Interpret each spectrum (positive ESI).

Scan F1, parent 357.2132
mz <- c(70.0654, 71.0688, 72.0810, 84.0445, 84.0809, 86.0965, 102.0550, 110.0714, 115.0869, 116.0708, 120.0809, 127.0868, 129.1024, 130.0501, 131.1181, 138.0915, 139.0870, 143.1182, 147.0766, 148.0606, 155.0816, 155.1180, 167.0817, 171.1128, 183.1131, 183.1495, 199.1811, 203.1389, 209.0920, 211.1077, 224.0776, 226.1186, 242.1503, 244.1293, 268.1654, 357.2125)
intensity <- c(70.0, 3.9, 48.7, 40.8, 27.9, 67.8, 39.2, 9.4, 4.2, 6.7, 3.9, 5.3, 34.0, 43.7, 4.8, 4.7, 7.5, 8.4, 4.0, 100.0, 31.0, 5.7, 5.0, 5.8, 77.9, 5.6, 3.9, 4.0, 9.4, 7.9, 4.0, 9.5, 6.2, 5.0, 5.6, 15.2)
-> Likely formula C16H28N4O5 ([M+H]+, ion C16H29N4O5+). Retention 0.8 min.

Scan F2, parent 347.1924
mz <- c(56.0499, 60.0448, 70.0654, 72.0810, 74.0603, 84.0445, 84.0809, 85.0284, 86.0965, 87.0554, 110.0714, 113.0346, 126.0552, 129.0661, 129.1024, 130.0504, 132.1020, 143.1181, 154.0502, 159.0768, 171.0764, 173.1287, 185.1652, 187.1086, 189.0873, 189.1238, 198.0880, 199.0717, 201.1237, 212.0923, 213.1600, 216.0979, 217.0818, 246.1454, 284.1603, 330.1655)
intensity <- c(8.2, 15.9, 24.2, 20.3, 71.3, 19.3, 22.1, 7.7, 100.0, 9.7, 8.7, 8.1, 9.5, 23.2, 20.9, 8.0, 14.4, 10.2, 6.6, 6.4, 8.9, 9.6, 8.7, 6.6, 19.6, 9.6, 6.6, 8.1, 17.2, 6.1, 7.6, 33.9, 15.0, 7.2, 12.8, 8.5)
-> Likely formula C14H26N4O6 ([M+H]+, ion C14H27N4O6+). Retention 0.8 min.

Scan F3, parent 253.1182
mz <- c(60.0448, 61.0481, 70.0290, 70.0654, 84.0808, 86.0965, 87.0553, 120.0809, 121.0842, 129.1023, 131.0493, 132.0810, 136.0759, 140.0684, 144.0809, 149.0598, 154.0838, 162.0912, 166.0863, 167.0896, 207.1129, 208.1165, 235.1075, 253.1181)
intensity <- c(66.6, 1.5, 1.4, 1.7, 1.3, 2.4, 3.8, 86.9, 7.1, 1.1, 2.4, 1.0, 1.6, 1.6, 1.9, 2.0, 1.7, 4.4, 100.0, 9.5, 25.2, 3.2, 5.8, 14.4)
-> Putatively Ser-phe (C12H16N2O4, [M+H]+): NC(CO)C(=O)NC(Cc1ccccc1)C(=O)O. Compound class: Carboxylic acids and derivatives. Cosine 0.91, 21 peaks. Retention 0.8 min.

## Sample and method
Organism or sample type: Parabacteroides goldsteinii
Acquired on: Q Exactive
Preparation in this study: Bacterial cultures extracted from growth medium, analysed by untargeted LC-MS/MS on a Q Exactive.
Material: bacterial culture
Treatment: no bile acids (control)
Time: 0 h
Strain: G000969835 | Parabacteroides goldsteinii CL02T12C30
Data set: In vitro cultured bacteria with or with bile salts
Keywords: Bile acids, Mono-culture
Repository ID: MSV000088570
